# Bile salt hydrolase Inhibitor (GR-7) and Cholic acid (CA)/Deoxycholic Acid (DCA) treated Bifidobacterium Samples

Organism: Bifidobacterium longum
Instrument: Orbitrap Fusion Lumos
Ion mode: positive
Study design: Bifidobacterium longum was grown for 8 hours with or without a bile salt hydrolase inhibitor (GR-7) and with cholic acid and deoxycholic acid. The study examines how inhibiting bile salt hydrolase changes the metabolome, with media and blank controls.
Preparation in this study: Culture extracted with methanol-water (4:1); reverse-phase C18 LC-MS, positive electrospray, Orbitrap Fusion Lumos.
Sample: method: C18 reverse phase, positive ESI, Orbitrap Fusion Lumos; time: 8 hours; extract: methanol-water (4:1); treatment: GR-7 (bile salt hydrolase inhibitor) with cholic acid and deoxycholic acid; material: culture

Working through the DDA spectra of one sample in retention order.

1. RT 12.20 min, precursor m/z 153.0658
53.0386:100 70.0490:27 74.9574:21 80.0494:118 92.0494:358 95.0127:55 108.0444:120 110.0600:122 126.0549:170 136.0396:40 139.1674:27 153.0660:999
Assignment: [M+H]+ of C7H8N2O2; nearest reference Cn1ccc(=O)c(C(=N)O)c1, or a close isomer. Compound class: Organoheterocyclic compounds > Pyridines and derivatives.

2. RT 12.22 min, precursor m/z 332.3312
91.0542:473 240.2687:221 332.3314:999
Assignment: The ion is C23H42N+. Likely class: Benzene and substituted derivatives.

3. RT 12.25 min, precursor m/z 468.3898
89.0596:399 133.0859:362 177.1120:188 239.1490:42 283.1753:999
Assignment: C24H54NO7+; most likely C24H50O7 as [M+NH4]+. No structure assigned. Likely class: Organooxygen compounds.
Possible structures for C24H50O7 [M+NH4]+ (probability): 45% Hexaethylene glycol monododecyl ether, CCCCCCCCCCCCOCCOCCOCCOCCOCCOCCO | 4% CCCCCCCCCCC(C)OCCOCCOCCOCCOCCOCCO (in silico) | 3% CCCCCCCC(CCCC)OCCOCCOCCOCCOCCOCCO | 48% something else

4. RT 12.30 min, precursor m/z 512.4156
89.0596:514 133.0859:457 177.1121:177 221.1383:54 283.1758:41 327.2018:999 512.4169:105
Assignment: C26H58NO8+; most likely C26H54O8 as [M+NH4]+. No structure assigned. Likely class: Organooxygen compounds.
Possible structures for C26H54O8 [M+NH4]+ (probability): 18% Dodecylheptaglycol, CCCCCCCCCCCCOCCOCCOCCOCCOCCOCCOCCO | 7% CCCCCCCCCCC(C)OCCOCCOCCOCCOCCOCCOCCO (in silico) | 6% CCCCCCCC(CCCC)OCCOCCOCCOCCOCCOCCOCCO | 69% something else

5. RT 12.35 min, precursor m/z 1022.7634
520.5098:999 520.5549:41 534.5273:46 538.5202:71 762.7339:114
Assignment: Unknown.

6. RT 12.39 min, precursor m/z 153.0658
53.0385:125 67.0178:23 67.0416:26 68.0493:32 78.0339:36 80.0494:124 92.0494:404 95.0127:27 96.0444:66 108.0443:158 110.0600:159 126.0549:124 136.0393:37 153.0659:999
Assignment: Level 3: C7H8N2O2 | [M+H]+ | Cn1ccc(=O)c(C(=N)O)c1 or isomer

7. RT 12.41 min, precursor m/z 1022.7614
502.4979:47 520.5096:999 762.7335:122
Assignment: Not annotated.

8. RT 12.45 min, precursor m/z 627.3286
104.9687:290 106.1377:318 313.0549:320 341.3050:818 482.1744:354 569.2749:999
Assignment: Not annotated.

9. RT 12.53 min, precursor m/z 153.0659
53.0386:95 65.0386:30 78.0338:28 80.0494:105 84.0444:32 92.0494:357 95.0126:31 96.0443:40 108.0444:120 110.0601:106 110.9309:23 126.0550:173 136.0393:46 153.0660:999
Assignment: Level 3: C7H8N2O2 | [M+H]+ | Cn1ccc(=O)c(C(=N)O)c1 or isomer. Compound class: Organoheterocyclic compounds / Pyridines and derivatives.

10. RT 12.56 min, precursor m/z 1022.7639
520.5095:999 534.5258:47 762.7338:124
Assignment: No annotation.

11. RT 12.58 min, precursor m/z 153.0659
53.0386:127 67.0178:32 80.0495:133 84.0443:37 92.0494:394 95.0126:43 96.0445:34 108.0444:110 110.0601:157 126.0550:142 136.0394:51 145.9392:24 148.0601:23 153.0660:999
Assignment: Level 3: C7H8N2O2 | [M+H]+ | Cn1ccc(=O)c(C(=N)O)c1 or isomer

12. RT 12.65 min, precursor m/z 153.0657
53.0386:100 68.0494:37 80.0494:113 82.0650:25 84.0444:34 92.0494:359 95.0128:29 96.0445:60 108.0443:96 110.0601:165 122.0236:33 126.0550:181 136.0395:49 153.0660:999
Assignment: Level 3: C7H8N2O2 | [M+H]+ | Cn1ccc(=O)c(C(=N)O)c1 or isomer. Belongs to Organoheterocyclic compounds > Pyridines and derivatives.

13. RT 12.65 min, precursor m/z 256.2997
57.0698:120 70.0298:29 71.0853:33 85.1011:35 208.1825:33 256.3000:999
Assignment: The ion is C17H38N+. Likely class: Organonitrogen compounds.

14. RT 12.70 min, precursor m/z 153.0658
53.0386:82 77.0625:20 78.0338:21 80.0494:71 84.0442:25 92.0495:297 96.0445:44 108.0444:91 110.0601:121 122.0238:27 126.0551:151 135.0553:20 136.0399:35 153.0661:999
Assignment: N1-Methyl-2-pyridone-5-carboxamide, Cn1cc(C(N)=O)ccc1=O or a close isomer (C7H8N2O2, [M+H]+). Likely class: Pyridines and derivatives.
Possible structures for C7H8N2O2 [M+H]+ (probability): 47% N1-Methyl-2-pyridone-5-carboxamide, Cn1cc(C(N)=O)ccc1=O | 53% something else

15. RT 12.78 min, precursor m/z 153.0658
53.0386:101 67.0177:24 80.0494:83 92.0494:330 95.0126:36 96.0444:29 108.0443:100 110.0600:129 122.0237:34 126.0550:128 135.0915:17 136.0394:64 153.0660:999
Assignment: [M+H]+ of C7H8N2O2; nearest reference n1(C)ccc(=O)c(C(=N)O)c1, or a close isomer. (Pyridines and derivatives)

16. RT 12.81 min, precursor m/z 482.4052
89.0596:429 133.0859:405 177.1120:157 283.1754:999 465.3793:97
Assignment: C25H56NO7+; most likely C25H52O7 as [M+NH4]+. No structure assigned. Likely class: Organooxygen compounds.
Possible structures for C25H52O7 [M+NH4]+ (probability): 28% CCCCCCCCCCCCCOCCOCCOCCOCCOCCOCCO | 6% CCCCCCCCCCCC(C)OCCOCCOCCOCCOCCOCCO (in silico) | 66% something else

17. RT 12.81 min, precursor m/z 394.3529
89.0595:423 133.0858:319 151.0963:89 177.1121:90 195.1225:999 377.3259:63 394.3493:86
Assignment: C21H48NO5+; most likely C21H44O5 as [M+NH4]+. No structure assigned. Likely class: Organooxygen compounds.
Possible structures for C21H44O5 [M+NH4]+ (probability): 13% 2-[2-[2-(2-tridecoxyethoxy)ethoxy]ethoxy]ethanol, CCCCCCCCCCCCCOCCOCCOCCOCCO | 6% 2-[2-[2-(2-tridecan-7-yloxyethoxy)ethoxy]ethoxy]ethanol, CCCCCCC(CCCCCC)OCCOCCOCCOCCO | 4% CCCCCCCCCCCC(C)OCCOCCOCCOCCO (in silico) | 77% something else

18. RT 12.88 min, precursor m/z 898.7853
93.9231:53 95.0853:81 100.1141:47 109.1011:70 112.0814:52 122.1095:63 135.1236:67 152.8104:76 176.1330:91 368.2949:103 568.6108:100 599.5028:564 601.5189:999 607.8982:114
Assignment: [M+NH4]+ of TG 54:5, C57H100O6 (rule-based lipid annotation).

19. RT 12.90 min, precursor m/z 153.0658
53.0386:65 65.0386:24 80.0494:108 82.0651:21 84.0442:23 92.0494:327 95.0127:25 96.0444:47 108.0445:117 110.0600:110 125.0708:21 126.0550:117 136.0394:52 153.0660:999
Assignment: [M+H]+ of C7H8N2O2; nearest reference c1cn(C)cc(C(=N)O)c1=O, or a close isomer.

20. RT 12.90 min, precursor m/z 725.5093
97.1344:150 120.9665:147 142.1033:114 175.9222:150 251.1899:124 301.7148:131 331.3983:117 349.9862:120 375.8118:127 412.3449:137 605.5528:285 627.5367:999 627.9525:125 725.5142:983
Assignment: Unassigned.

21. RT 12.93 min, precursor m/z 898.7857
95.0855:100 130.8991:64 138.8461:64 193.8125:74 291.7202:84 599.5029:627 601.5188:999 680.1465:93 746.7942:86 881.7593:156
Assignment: triacylglycerol; TG 54:5; C57H100O6; [M+NH4]+.

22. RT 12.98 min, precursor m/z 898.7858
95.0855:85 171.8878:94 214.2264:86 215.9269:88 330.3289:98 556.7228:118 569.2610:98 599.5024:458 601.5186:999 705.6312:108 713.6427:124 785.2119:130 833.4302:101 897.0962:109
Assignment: [M+NH4]+ of TG 54:5, C57H100O6 (rule-based lipid annotation).

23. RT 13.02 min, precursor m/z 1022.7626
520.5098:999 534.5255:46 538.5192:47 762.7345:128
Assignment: Unassigned.

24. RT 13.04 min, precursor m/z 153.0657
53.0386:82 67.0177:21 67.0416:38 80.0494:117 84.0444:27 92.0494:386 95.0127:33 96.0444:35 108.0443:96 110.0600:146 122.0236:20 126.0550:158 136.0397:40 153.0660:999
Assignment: C7H8N2O2, [M+H]+: c1cc(=O)c(C(=N)O)cn1C or an isomer (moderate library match). (Organoheterocyclic compounds > Pyridines and derivatives)

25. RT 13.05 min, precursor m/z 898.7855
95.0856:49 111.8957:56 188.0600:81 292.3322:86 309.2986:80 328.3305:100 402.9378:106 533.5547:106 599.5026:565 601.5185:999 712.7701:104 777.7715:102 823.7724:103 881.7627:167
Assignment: triacylglycerol; TG 54:5; C57H100O6; [M+NH4]+.

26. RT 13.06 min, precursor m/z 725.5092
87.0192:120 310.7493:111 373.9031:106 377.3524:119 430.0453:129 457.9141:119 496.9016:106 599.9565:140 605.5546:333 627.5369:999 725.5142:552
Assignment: Not annotated.

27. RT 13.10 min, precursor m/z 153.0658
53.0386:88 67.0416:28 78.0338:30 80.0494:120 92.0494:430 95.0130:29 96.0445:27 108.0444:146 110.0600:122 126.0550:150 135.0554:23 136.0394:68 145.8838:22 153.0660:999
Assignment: C7H8N2O2, [M+H]+: OC(=N)c1cn(C)ccc1=O or an isomer (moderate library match). Could also be N1-Methyl-2-pyridone-5-carboxamide (Cn1cc(C(=N)O)ccc1=O). Belongs to Organoheterocyclic compounds > Pyridines and derivatives.

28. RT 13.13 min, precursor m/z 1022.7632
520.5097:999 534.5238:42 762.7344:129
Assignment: Not annotated.

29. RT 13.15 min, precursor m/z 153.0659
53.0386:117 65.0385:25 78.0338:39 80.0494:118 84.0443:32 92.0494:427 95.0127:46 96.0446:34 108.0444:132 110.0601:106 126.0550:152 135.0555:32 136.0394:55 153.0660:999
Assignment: Level 3: C7H8N2O2 | [M+H]+ | Cn1ccc(=O)c(C(=N)O)c1 or isomer Could also be N1-Methyl-2-pyridone-5-carboxamide (Cn1cc(C(=N)O)ccc1=O). Compound class: Organoheterocyclic compounds / Pyridines and derivatives.

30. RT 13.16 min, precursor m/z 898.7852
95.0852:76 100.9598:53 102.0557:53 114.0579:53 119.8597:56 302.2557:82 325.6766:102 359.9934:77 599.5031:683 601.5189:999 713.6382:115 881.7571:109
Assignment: Level 3: TG 54:5 | C57H100O6 | [M+NH4]+.

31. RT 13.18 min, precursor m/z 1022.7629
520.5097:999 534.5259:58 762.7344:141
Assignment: Unknown.

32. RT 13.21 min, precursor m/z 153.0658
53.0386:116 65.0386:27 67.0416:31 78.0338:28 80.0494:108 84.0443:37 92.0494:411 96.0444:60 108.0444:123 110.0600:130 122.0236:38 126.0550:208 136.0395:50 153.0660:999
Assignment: N1-Methyl-2-pyridone-5-carboxamide, Cn1cc(C(N)=O)ccc1=O or a close isomer (C7H8N2O2, [M+H]+). Likely class: Pyridines and derivatives.
Possible structures for C7H8N2O2 [M+H]+ (probability): 48% N1-Methyl-2-pyridone-5-carboxamide, Cn1cc(C(N)=O)ccc1=O | 52% something else

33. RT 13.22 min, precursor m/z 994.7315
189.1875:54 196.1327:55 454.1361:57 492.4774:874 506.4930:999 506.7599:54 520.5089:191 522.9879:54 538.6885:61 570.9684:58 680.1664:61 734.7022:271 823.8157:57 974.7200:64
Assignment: Unassigned.
